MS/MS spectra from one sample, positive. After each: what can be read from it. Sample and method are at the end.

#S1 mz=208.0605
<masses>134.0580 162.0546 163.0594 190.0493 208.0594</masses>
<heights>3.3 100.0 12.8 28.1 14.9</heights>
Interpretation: Likely formula C10H9NO4 ([M+H]+, ion C10H10NO4+). Confidence 0.98. Retention 1.5 min.
Assigned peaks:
162.0546: C9H8NO2+
190.0493: C10H8NO3+
208.0594: C10H10NO4+ (precursor)
Chance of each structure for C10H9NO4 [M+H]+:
8% 2-(6-hydroxy-2-oxo-1,3-dihydroindol-3-yl)acetic acid, O=C(O)CC1C(=O)Nc2cc(O)ccc21
7% 2-(7-hydroxy-2-oxo-1,3-dihydroindol-3-yl)acetic acid, O=C(O)CC1C(=O)Nc2c(O)cccc21
5% 2-(5-hydroxy-2-oxo-1,3-dihydroindol-3-yl)acetic acid, O=C(O)CC1C(=O)Nc2ccc(O)cc21 (in silico)
80% none of these

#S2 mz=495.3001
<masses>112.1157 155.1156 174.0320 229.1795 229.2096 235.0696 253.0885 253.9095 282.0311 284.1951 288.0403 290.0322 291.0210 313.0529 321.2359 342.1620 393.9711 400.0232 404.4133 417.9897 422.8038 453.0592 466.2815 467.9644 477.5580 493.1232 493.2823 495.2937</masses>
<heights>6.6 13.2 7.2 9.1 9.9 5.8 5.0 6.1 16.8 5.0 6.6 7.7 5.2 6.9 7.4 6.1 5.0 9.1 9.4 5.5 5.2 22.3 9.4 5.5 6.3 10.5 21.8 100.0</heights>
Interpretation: Unknown. Retention 1.7 min.

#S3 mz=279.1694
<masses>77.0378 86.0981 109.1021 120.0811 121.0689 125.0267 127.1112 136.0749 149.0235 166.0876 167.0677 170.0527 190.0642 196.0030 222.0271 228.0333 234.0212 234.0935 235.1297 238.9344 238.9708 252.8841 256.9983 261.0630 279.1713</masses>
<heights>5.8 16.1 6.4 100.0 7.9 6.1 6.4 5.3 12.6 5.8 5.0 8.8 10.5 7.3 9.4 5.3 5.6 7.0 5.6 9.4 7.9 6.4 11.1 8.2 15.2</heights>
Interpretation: Likely formula C15H22N2O3 ([M+H]+, ion C15H23N2O3+). Confidence 0.90. Retention 2.5 min.
Assigned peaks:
77.0378: C6H5+
109.1021: C8H13+
120.0811: C8H10N+
127.1112: C8H15O+
136.0749: C8H10NO+
149.0235: C8H5O3+
279.1713: C15H23N2O3+ (precursor)

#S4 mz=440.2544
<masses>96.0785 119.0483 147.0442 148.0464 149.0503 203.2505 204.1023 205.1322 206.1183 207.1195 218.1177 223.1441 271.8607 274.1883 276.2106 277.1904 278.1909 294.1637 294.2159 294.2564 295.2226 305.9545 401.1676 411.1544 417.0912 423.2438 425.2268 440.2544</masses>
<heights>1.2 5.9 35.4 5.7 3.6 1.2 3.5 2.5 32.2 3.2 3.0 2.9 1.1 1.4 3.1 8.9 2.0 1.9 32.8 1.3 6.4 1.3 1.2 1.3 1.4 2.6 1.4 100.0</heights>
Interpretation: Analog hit: Dicoumaroyl Spermidine | O=C(C=Cc1ccc(O)cc1)NCCCCNCCCNC(=O)C=Cc1ccc(O)cc1 | [M+H]+ | delta +2.0157 | +H2. So [M+H]+ of C25H33N3O4. The link is tentative. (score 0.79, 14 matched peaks). Retention 2.7 min.
Assigned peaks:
119.0483: C8H7O+
147.0442: C9H7O2+
204.1023: C12H14NO2+
205.1322: C12H17N2O+
206.1183: C12H16NO2+
223.1441: C12H19N2O2+
277.1904: C16H25N2O2+
294.2159: C16H28N3O2+
440.2544: C25H34N3O4+ (precursor)

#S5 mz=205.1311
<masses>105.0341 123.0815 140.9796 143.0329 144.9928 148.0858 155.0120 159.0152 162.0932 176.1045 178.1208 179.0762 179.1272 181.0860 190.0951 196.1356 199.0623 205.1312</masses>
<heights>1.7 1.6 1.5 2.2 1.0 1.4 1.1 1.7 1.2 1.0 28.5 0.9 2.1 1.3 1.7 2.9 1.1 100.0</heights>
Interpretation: Composition C10H18N2NaO+; not identified further. Confidence 0.93. Retention 3.0 min.
Assigned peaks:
105.0341: C7H5O+
178.1208: C9H17NNaO+
205.1312: C10H18N2NaO+ (precursor)

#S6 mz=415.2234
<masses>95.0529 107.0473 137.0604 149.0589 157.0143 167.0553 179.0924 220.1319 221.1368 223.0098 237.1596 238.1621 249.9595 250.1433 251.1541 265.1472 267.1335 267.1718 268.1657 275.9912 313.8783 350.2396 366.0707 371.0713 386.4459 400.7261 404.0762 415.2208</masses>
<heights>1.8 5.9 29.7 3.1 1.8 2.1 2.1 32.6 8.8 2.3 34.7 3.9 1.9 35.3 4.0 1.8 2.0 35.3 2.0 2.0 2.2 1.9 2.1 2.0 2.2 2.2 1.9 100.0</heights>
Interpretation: Likely formula C23H30N2O5 ([M+H]+, ion C23H31N2O5+). Likely class: Phenols. Confidence 0.95. Retention 3.0 min.
Assigned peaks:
137.0604: C8H9O2+
149.0589: C9H9O2+
179.0924: C7H15O5+
220.1319: C13H18NO2+
237.1596: C13H21N2O2+
250.1433: C14H20NO3+
251.1541: C17H19N2+
267.1335: C13H19N2O4+
267.1718: C14H23N2O3+
415.2208: C23H31N2O5+ (precursor)
Chance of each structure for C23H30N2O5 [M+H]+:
20% COc1cc(CCC(=O)NCCCCNC(=O)CCc2ccc(O)cc2)ccc1O (in silico)
80% none of these

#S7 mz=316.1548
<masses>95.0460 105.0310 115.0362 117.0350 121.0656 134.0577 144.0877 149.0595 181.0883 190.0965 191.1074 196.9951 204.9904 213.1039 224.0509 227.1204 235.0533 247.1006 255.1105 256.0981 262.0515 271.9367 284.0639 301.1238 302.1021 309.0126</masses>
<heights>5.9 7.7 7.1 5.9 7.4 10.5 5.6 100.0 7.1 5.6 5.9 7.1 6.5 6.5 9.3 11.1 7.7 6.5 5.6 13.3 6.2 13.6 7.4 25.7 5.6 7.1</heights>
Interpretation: Likely formula C18H21NO4 ([M+H]+, ion C18H22NO4+). Confidence 0.92. Retention 3.1 min.
Assigned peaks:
121.0656: C8H9O+
149.0595: C9H9O2+
191.1074: C12H15O2+
256.0981: C15H14NO3+
Chance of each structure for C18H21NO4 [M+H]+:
7% Cephalotaxine, COC1=CC23CCCN2CCc2cc4c(cc2C3C1O)OCO4
4% COc1cc(CNCc2ccc3c(c2)OCCO3)cc(OC)c1
89% none of these

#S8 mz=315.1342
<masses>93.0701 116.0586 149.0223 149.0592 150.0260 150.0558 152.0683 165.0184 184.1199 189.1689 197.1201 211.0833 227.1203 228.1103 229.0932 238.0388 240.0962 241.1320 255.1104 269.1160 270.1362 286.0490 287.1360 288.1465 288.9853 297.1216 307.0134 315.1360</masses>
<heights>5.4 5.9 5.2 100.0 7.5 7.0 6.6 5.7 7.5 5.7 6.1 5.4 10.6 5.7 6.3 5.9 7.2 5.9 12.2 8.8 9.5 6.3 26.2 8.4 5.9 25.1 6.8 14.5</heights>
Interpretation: Likely formula C17H18N2O4 ([M+H]+, ion C17H19N2O4+). Confidence 0.90. Retention 3.3 min.
Assigned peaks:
93.0701: C7H9+
149.0223: C8H5O3+
149.0592: C9H9O2+
150.0558: C8H8NO2+
165.0184: C8H5O4+
241.1320: C15H17N2O+
297.1216: C17H17N2O3+
315.1360: C17H19N2O4+ (precursor)

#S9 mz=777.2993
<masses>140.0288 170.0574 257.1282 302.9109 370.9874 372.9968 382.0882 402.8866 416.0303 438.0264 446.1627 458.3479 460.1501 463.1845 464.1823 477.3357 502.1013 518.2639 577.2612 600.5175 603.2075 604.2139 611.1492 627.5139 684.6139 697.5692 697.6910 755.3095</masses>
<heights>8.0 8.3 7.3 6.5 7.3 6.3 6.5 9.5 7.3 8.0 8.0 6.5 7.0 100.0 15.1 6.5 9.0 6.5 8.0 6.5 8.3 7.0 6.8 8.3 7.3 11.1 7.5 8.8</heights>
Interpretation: Unknown. Retention 3.5 min.

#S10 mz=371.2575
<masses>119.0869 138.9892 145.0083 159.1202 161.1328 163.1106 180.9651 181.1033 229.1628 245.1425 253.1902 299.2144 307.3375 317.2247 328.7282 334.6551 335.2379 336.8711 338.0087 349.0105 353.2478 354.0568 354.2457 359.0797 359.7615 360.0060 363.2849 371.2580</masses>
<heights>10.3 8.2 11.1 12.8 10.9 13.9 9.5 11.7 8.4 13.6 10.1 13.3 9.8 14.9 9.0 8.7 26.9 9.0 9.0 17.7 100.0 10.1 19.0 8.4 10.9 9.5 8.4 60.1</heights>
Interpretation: Composition C24H35O3+; not identified further. Confidence 0.97. Retention 3.6 min.
Assigned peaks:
161.1328: C12H17+
163.1106: C11H15O+
317.2247: C24H29+
335.2379: C24H31O+
353.2478: C24H33O2+
371.2580: C24H35O3+ (precursor)

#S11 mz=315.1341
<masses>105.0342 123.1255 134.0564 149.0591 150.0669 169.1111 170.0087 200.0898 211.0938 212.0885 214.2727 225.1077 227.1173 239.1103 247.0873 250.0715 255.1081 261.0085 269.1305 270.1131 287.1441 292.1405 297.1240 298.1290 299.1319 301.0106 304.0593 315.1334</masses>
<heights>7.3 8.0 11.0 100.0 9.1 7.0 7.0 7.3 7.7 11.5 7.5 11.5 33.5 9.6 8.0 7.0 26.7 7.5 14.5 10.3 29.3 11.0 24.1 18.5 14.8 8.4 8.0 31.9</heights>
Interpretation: Likely formula C17H18N2O4 ([M+H]+, ion C17H19N2O4+). Confidence 0.92. Retention 3.8 min.
Assigned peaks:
105.0342: C7H5O+
149.0591: C9H9O2+
227.1173: C14H15N2O+
247.0873: C16H11N2O+
270.1131: C16H16NO3+
297.1240: C17H17N2O3+
315.1334: C17H19N2O4+ (precursor)

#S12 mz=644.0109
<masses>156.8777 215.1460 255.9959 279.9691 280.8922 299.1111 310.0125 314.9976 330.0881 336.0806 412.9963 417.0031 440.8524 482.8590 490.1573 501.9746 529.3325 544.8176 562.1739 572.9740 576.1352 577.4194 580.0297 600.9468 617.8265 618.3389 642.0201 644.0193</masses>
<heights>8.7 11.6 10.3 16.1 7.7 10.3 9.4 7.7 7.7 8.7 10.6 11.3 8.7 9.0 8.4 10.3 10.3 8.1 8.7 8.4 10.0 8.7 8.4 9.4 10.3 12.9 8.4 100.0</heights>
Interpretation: No annotation. Retention 4.5 min.

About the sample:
Organism: Homo sapiens
Instrument: impact
Method: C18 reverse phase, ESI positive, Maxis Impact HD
Material: feces
Time: day 12
Clinical group: healthy
Extract: ethanol-water (9:1)
Data set: Malawi Legume Study
Keywords: Stool, metabolomics
Accession: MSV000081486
